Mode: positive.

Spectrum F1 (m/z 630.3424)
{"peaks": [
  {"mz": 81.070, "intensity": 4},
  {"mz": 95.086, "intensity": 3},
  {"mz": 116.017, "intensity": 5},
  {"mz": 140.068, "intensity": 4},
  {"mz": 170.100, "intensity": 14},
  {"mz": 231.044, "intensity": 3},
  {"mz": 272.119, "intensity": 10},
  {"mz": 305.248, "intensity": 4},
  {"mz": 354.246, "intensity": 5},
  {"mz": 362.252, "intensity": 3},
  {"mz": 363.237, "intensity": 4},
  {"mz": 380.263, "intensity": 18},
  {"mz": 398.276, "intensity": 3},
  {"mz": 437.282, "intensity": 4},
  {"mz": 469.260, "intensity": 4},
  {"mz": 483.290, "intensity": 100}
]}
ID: Not annotated. It comes off at 4.4 min.

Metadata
Organism: Zea mays, Bacillus subtilis
Mass spectrometer: Q-Exactive
Preparation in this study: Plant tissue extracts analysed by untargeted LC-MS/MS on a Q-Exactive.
Material: sprout
Time: time point T4
Title: Corn Time Laps II
Accession: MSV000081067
